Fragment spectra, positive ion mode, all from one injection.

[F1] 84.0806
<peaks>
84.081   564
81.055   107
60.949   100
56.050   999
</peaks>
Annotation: Ion C5H10N+, likely [M+H]+ of C5H9N; structure open. Observed at 628 s.
Assigned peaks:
56.050 C3H6N+ loss of C2H4
84.081 C5H10N+ (precursor)
Structure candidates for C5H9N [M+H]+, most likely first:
Pentanenitrile, CCCCC#N, p=41%
2-Methylbutyronitrile, CCC(C)C#N, p=11%
1-methyl-1-azaspiro[2.2]pentane, CN1CC12CC2, p=4%
not listed, p=44%

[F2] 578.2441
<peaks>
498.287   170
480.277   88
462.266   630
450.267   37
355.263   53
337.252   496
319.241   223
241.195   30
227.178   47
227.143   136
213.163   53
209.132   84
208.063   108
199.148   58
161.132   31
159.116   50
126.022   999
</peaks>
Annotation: Composition C26H44NO9S2+; not identified further. Class: Steroids and steroid derivatives. Observed at 629 s.
Assigned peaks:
126.022 C2H8NO3S+
159.116 C12H15+
199.148 C15H19+
208.063 C7H14NO4S+
209.132 C16H17+
213.163 C16H21+
227.143 C16H19O+
319.241 C24H31+
337.252 C24H33O+
355.263 C24H35O2+
480.277 C26H42NO5S+ loss of H2O4S
498.287 C26H44NO6S+ loss of SO3

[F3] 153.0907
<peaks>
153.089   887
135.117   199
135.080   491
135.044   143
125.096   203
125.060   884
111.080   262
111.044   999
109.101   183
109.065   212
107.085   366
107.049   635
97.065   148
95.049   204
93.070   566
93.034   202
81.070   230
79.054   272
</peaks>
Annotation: Ion formula probably C9H13O2+. Observed at 630 s.
Assigned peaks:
79.054 C6H7+ loss of C3H6O2
81.070 C6H9+ loss of C3H4O2
93.034 C6H5O+ loss of C3H8O
93.070 C7H9+ loss of C2H4O2
95.049 C6H7O+ loss of C3H6O
97.065 C6H9O+ loss of C3H4O
107.049 C7H7O+ loss of C2H6O
107.085 C8H11+ loss of CH2O2
109.065 C7H9O+ loss of C2H4O
109.101 C8H13+ loss of CO2
111.044 C6H7O2+ loss of C3H6
111.080 C7H11O+ loss of C2H2O
125.060 C7H9O2+ loss of C2H4
125.096 C8H13O+ loss of CO
135.080 C9H11O+ loss of H2O
153.089 C9H13O2+ (precursor)

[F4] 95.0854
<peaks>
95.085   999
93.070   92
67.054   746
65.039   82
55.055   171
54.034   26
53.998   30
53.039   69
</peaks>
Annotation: Composition C7H11+; not identified further. Observed at 633 s.
Assigned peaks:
53.039 C4H5+ loss of C3H6
55.055 C4H7+ loss of C3H4
65.039 C5H5+ loss of C2H6
67.054 C5H7+ loss of C2H4
95.085 C7H11+ (precursor)

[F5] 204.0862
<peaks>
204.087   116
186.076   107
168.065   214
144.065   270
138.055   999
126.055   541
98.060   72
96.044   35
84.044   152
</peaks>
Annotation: Composition C8H14NO5+; not identified further. Class: Organooxygen compounds. Observed at 634 s.
Assigned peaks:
84.044 C4H6NO+
98.060 C5H8NO+
126.055 C6H8NO2+ loss of C2H6O3
138.055 C7H8NO2+ loss of CH6O3
144.065 C6H10NO3+ loss of C2H4O2
168.065 C8H10NO3+ loss of 2 H2O
186.076 C8H12NO4+ loss of H2O
204.087 C8H14NO5+ (precursor)

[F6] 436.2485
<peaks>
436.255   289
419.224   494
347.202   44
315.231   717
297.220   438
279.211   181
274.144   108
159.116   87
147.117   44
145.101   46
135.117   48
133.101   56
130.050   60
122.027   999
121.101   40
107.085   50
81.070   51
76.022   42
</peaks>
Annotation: Ion C24H38NO4S+, likely [M+H]+ of C24H37NO4S; structure open. Class: Steroids and steroid derivatives. Observed at 634 s.
Assigned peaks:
76.022 C2H6NS+
81.070 C6H9+
107.085 C8H11+
121.101 C9H13+
122.027 C3H8NO2S+
130.050 C5H8NO3+
133.101 C10H13+
135.117 C10H15+
145.101 C11H13+
147.117 C11H15+
159.116 C12H15+
274.144 C16H20NO3+
279.211 C21H27+
297.220 C21H29O+
315.231 C21H31O2+
419.224 C24H35O4S+ loss of NH3
436.255 C24H38NO4S+ (precursor)
Structure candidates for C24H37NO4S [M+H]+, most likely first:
CC(=O)C1C(SCC(N)C(=O)O)CC2C3CC=C4CC(O)CCC4(C)C3CCC21C, p=15%
not listed, p=85%

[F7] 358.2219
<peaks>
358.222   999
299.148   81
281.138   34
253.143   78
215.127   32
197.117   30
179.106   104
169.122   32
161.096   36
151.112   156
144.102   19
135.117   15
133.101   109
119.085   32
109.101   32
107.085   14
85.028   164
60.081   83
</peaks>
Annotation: Level 3: CAR 11:2;O2 | C18H31NO6 | [M+H]+. Observed at 635 s.
Assigned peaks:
60.081 C3H10N+
85.028 C4H5O2+
107.085 C8H11+
109.101 C8H13+
119.085 C9H11+
133.101 C10H13+
135.117 C10H15+
144.102 C7H14NO2+
151.112 C10H15O+
161.096 C11H13O+
169.122 C10H17O2+
179.106 C11H15O2+
197.117 C11H17O3+
215.127 C11H19O4+
253.143 C14H21O4+
281.138 C15H21O5+ loss of C3H11NO
299.148 C15H23O6+ loss of C3H9N
358.222 C18H32NO6+ (precursor)

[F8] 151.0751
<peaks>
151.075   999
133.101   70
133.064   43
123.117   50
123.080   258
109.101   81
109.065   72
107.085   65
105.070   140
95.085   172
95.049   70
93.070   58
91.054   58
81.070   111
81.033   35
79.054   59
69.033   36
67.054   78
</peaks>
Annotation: Composition C9H11O2+; not identified further. Possibly formed in the source. Observed at 636 s.
Assigned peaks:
67.054 C5H7+ loss of C4H4O2
69.033 C4H5O+ loss of C5H6O
79.054 C6H7+ loss of C3H4O2
81.033 C5H5O+ loss of C4H6O
81.070 C6H9+ loss of C3H2O2
91.054 C7H7+ loss of C2H4O2
93.070 C7H9+ loss of C2H2O2
95.049 C6H7O+ loss of C3H4O
95.085 C7H11+ loss of C2O2
105.070 C8H9+ loss of CH2O2
107.085 C8H11+ loss of CO2
109.065 C7H9O+ loss of C2H2O
123.080 C8H11O+ loss of CO
133.064 C9H9O+ loss of H2O
151.075 C9H11O2+ (precursor)

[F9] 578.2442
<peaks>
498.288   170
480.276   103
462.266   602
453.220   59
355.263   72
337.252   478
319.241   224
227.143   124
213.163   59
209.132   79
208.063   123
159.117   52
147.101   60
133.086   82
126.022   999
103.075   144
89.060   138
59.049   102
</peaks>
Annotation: Composition C26H44NO9S2+; not identified further. Class: Steroids and steroid derivatives. Observed at 636 s.
Assigned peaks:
59.049 C3H7O+
89.060 C4H9O2+
103.075 C5H11O2+
126.022 C2H8NO3S+
133.086 C6H13O3+
147.101 C7H15O3+
159.117 C12H15+
208.063 C7H14NO4S+
209.132 C16H17+
213.163 C16H21+
227.143 C16H19O+
319.241 C24H31+
337.252 C24H33O+
355.263 C24H35O2+
480.276 C26H42NO5S+ loss of H2O4S
498.288 C26H44NO6S+ loss of SO3

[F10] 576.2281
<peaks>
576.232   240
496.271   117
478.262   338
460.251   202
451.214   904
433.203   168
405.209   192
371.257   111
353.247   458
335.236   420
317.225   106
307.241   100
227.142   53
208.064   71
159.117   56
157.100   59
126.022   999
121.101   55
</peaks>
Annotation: Composition C26H42NO9S2+; not identified further. Class: Steroids and steroid derivatives. Observed at 636 s.
Assigned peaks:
121.101 C9H13+
126.022 C2H8NO3S+
157.100 C12H13+
159.117 C12H15+
208.064 C7H14NO4S+
227.142 C16H19O+
307.241 C23H31+
317.225 C24H29+
335.236 C24H31O+
353.247 C24H33O2+
371.257 C24H35O3+
405.209 C23H33O4S+
433.203 C24H33O5S+
451.214 C24H35O6S+
478.262 C26H40NO5S+ loss of H2O4S
496.271 C26H42NO6S+ loss of SO3
576.232 C26H42NO9S2+ (precursor)

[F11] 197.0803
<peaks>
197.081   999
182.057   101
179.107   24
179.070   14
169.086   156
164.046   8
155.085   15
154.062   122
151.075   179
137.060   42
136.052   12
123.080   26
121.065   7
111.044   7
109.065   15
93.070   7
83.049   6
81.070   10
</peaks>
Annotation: Ion C10H13O4+, likely [M+H]+ of C10H12O4; structure open. Observed at 637 s.
Assigned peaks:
81.070 C6H9+
93.070 C7H9+
109.065 C7H9O+ loss of C3H4O3
111.044 C6H7O2+ loss of C4H6O2
123.080 C8H11O+ loss of C2H2O3
137.060 C8H9O2+ loss of C2H4O2
151.075 C9H11O2+ loss of CH2O2
154.062 C8H10O3+•
169.086 C9H13O3+ loss of CO
179.070 C10H11O3+ loss of H2O
182.057 C9H10O4+•
197.081 C10H13O4+ (precursor)
Structure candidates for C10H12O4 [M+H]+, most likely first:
2,6-dimethoxy-3,5-dimethylcyclohexa-2,5-diene-1,4-dione, COC1=C(C)C(=O)C(C)=C(OC)C1=O, p=7%
Aurantiogliocladin, COC1=C(OC)C(=O)C(C)=C(C)C1=O, p=5%
4,5-dimethoxy-3,6-dimethylcyclohexa-3,5-diene-1,2-dione, COC1=C(C)C(=O)C(=O)C(C)=C1OC, p=4%
not listed, p=84%

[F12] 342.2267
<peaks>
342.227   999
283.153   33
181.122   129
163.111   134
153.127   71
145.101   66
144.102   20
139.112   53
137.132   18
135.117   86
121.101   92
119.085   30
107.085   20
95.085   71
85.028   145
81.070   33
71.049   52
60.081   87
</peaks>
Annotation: acylcarnitine; CAR 11:2;O; C18H31NO5; [M+H]+. Observed at 638 s.
Assigned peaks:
60.081 C3H10N+
71.049 C4H7O+
81.070 C6H9+
85.028 C4H5O2+
95.085 C7H11+
107.085 C8H11+
119.085 C9H11+
121.101 C9H13+
135.117 C10H15+
137.132 C10H17+
139.112 C9H15O+
144.102 C7H14NO2+
145.101 C11H13+
153.127 C10H17O+
163.111 C11H15O+
181.122 C11H17O2+
283.153 C15H23O5+ loss of C3H9N
342.227 C18H32NO5+ (precursor)

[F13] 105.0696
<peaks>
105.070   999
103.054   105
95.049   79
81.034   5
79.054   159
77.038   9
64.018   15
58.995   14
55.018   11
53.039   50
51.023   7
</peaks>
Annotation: Composition C8H9+; not identified further. Observed at 639 s.
Assigned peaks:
51.023 C4H3+ loss of C4H6
53.039 C4H5+ loss of C4H4
77.038 C6H5+ loss of C2H4
79.054 C6H7+ loss of C2H2
105.070 C8H9+ (precursor)

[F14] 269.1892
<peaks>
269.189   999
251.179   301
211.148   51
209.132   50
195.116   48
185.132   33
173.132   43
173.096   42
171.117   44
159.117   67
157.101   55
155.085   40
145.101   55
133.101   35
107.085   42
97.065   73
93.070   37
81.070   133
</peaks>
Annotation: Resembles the [M+H-H2O]+ spectrum of Dehydroepiandrosterone (CC12CCC3C(CC=C4CC(O)CCC43C)C1CCC2=O, m/z 271.2056); the precursor differs by -H2. That gives C19H25O+. The scaffold is a hypothesis. Observed at 640 s.
Assigned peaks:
81.070 C6H9+
93.070 C7H9+
97.065 C6H9O+
107.085 C8H11+
133.101 C10H13+
145.101 C11H13+
155.085 C12H11+
157.101 C12H13+
159.117 C12H15+
171.117 C13H15+ loss of C6H10O
173.096 C12H13O+ loss of C7H12
173.132 C13H17+ loss of C6H8O
185.132 C14H17+ loss of C5H8O
195.116 C15H15+ loss of C4H10O
209.132 C16H17+ loss of C3H8O
211.148 C16H19+ loss of C3H6O
251.179 C19H23+ loss of H2O
269.189 C19H25O+ (precursor)

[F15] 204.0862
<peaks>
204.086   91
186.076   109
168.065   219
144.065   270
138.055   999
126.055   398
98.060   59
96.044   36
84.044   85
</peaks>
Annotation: Composition C8H14NO5+; not identified further. Class: Organooxygen compounds. Observed at 641 s.
Assigned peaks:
84.044 C4H6NO+
98.060 C5H8NO+
126.055 C6H8NO2+ loss of C2H6O3
138.055 C7H8NO2+ loss of CH6O3
144.065 C6H10NO3+ loss of C2H4O2
168.065 C8H10NO3+ loss of 2 H2O
186.076 C8H12NO4+ loss of H2O
204.086 C8H14NO5+ (precursor)

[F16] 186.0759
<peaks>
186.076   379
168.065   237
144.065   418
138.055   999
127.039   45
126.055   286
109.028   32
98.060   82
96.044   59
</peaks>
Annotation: Composition C8H12NO4+; not identified further. Class: Organooxygen compounds. Observed at 642 s.
Assigned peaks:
96.044 C5H6NO+ loss of C3H6O3
98.060 C5H8NO+ loss of C3H4O3
126.055 C6H8NO2+ loss of C2H4O2
127.039 C6H7O3+ loss of C2H5NO
138.055 C7H8NO2+ loss of CH4O2
144.065 C6H10NO3+ loss of C2H2O
168.065 C8H10NO3+ loss of H2O
186.076 C8H12NO4+ (precursor)

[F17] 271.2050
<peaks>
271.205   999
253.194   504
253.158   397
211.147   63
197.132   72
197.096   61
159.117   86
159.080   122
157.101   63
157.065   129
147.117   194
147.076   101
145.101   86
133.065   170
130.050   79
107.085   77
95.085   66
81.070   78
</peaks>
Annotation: Composition C19H27O+; not identified further. Class: Steroids and steroid derivatives. Observed at 642 s.
Assigned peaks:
81.070 C6H9+
95.085 C7H11+
107.085 C8H11+
133.065 C9H9O+
145.101 C11H13+
147.117 C11H15+
157.065 C11H9O+
157.101 C12H13+
159.080 C11H11O+
159.117 C12H15+
197.132 C15H17+ loss of C4H10O
211.147 C16H19+ loss of C3H8O
253.194 C19H25+ loss of H2O
271.205 C19H27O+ (precursor)

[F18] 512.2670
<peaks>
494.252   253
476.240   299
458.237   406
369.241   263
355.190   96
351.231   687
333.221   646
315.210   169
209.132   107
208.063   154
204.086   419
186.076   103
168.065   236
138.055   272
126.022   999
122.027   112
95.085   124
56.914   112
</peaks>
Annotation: Composition C26H42NO7S+; not identified further. Class: Steroids and steroid derivatives. Observed at 643 s.
Assigned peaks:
95.085 C7H11+
122.027 C3H8NO2S+
126.022 C2H8NO3S+
138.055 C7H8NO2+
168.065 C8H10NO3+
186.076 C8H12NO4+
204.086 C8H14NO5+
208.063 C7H14NO4S+
209.132 C16H17+
315.210 C24H27+
333.221 C24H29O+
351.231 C24H31O2+
369.241 C24H33O3+

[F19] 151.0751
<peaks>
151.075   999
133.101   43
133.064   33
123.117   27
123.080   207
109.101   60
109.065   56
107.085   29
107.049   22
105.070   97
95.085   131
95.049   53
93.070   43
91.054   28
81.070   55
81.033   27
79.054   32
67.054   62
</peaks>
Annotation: Composition C9H11O2+; not identified further. Possibly formed in the source. Observed at 643 s.
Assigned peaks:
67.054 C5H7+ loss of C4H4O2
79.054 C6H7+ loss of C3H4O2
81.033 C5H5O+ loss of C4H6O
81.070 C6H9+ loss of C3H2O2
91.054 C7H7+ loss of C2H4O2
93.070 C7H9+ loss of C2H2O2
95.049 C6H7O+ loss of C3H4O
95.085 C7H11+ loss of C2O2
105.070 C8H9+ loss of CH2O2
107.049 C7H7O+ loss of C2H4O
107.085 C8H11+ loss of CO2
109.065 C7H9O+ loss of C2H2O
123.080 C8H11O+ loss of CO
133.064 C9H9O+ loss of H2O
151.075 C9H11O2+ (precursor)

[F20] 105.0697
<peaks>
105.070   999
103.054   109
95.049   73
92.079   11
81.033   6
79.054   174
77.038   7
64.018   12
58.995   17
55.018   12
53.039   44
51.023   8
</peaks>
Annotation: Composition C8H9+; not identified further. Observed at 647 s.
Assigned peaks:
51.023 C4H3+ loss of C4H6
53.039 C4H5+ loss of C4H4
77.038 C6H5+ loss of C2H4
79.054 C6H7+ loss of C2H2
105.070 C8H9+ (precursor)

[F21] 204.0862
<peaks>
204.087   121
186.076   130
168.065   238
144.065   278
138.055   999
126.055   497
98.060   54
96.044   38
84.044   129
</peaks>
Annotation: Composition C8H14NO5+; not identified further. Class: Organooxygen compounds. Observed at 648 s.
Assigned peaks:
84.044 C4H6NO+
98.060 C5H8NO+
126.055 C6H8NO2+ loss of C2H6O3
138.055 C7H8NO2+ loss of CH6O3
144.065 C6H10NO3+ loss of C2H4O2
168.065 C8H10NO3+ loss of 2 H2O
186.076 C8H12NO4+ loss of H2O
204.087 C8H14NO5+ (precursor)

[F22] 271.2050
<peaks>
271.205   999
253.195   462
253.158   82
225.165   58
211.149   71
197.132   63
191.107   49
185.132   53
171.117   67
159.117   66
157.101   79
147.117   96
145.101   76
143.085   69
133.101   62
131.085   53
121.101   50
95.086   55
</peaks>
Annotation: Composition C19H27O+; not identified further. Class: Steroids and steroid derivatives. Observed at 649 s.
Assigned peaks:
95.086 C7H11+
121.101 C9H13+
131.085 C10H11+
133.101 C10H13+
143.085 C11H11+
145.101 C11H13+
147.117 C11H15+
157.101 C12H13+
159.117 C12H15+
171.117 C13H15+
185.132 C14H17+ loss of C5H10O
197.132 C15H17+ loss of C4H10O
211.149 C16H19+ loss of C3H8O
253.195 C19H25+ loss of H2O
271.205 C19H27O+ (precursor)

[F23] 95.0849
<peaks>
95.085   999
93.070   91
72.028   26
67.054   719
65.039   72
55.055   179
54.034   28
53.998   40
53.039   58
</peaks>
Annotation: Composition C7H11+; not identified further. Observed at 650 s.
Assigned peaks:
53.039 C4H5+ loss of C3H6
55.055 C4H7+ loss of C3H4
65.039 C5H5+ loss of C2H6
67.054 C5H7+ loss of C2H4
95.085 C7H11+ (precursor)

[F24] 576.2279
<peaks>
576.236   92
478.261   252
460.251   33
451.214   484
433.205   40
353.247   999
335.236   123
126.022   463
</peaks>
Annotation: Composition C26H42NO9S2+; not identified further. Class: Steroids and steroid derivatives. Observed at 650 s.
Assigned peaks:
126.022 C2H8NO3S+
335.236 C24H31O+
353.247 C24H33O2+
433.205 C24H33O5S+
451.214 C24H35O6S+
478.261 C26H40NO5S+ loss of H2O4S

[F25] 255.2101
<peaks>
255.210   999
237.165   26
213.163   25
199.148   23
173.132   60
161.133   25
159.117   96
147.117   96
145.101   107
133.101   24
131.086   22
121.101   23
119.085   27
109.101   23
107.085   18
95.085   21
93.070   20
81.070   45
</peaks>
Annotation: Composition C19H27+; not identified further. Class: Steroids and steroid derivatives. Observed at 650 s.
Assigned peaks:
81.070 C6H9+
93.070 C7H9+
95.085 C7H11+
107.085 C8H11+
109.101 C8H13+
119.085 C9H11+
121.101 C9H13+
131.086 C10H11+
133.101 C10H13+
145.101 C11H13+
147.117 C11H15+
159.117 C12H15+ loss of C7H12
161.133 C12H17+ loss of C7H10
173.132 C13H17+ loss of C6H10
199.148 C15H19+ loss of C4H8
213.163 C16H21+ loss of C3H6
255.210 C19H27+ (precursor)

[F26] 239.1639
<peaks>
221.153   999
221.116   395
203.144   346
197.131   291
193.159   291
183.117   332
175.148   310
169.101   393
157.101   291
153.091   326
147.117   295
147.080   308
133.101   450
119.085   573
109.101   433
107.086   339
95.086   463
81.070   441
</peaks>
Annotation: Composition C14H23O3+; not identified further. Observed at 651 s.
Assigned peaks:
81.070 C6H9+
95.086 C7H11+
107.086 C8H11+
109.101 C8H13+
119.085 C9H11+
133.101 C10H13+
147.117 C11H15+ loss of C3H8O3
153.091 C9H13O2+ loss of C5H10O
157.101 C12H13+ loss of C2H10O3
169.101 C13H13+ loss of CH10O3
175.148 C13H19+ loss of CH2O2 + H2O
193.159 C13H21O+ loss of CH2O2
203.144 C14H19O+ loss of 2 H2O
221.153 C14H21O2+ loss of H2O

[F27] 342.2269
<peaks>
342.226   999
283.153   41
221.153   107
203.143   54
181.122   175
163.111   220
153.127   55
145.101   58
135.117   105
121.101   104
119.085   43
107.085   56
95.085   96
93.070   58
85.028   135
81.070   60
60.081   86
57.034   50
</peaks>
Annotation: Fragments are those of a acylcarnitine. Mass fits CAR 11:2;O, C18H31NO5, as [M+H]+. Observed at 652 s.
Assigned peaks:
57.034 C3H5O+
60.081 C3H10N+
81.070 C6H9+
85.028 C4H5O2+
93.070 C7H9+
95.085 C7H11+
107.085 C8H11+
119.085 C9H11+
121.101 C9H13+
135.117 C10H15+
145.101 C11H13+
153.127 C10H17O+
163.111 C11H15O+
181.122 C11H17O2+
221.153 C14H21O2+
283.153 C15H23O5+ loss of C3H9N
342.226 C18H32NO5+ (precursor)

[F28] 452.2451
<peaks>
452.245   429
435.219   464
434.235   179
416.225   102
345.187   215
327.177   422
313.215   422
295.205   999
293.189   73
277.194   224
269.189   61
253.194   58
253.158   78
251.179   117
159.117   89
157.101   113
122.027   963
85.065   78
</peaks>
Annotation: Ion formula probably C24H38NO5S+. Class: Steroids and steroid derivatives. Observed at 655 s.
Assigned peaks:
85.065 C5H9O+
122.027 C3H8NO2S+
157.101 C12H13+
159.117 C12H15+
251.179 C19H23+
253.158 C18H21O+
253.194 C19H25+
269.189 C19H25O+
277.194 C21H25+
293.189 C21H25O+
295.205 C21H27O+
313.215 C21H29O2+
327.177 C21H27OS+
345.187 C21H29O2S+
416.225 C24H34NO3S+ loss of 2 H2O
434.235 C24H36NO4S+ loss of H2O
435.219 C24H35O5S+ loss of NH3
452.245 C24H38NO5S+ (precursor)

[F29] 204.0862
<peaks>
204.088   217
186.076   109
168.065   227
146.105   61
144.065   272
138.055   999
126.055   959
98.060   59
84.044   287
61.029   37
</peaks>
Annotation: Composition C8H14NO5+; not identified further. Class: Organooxygen compounds. Observed at 655 s.
Assigned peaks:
84.044 C4H6NO+
98.060 C5H8NO+
126.055 C6H8NO2+ loss of C2H6O3
138.055 C7H8NO2+ loss of CH6O3
144.065 C6H10NO3+ loss of C2H4O2
168.065 C8H10NO3+ loss of 2 H2O
186.076 C8H12NO4+ loss of H2O
204.088 C8H14NO5+ (precursor)

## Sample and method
Source: Homo sapiens
Material: meconium
Method: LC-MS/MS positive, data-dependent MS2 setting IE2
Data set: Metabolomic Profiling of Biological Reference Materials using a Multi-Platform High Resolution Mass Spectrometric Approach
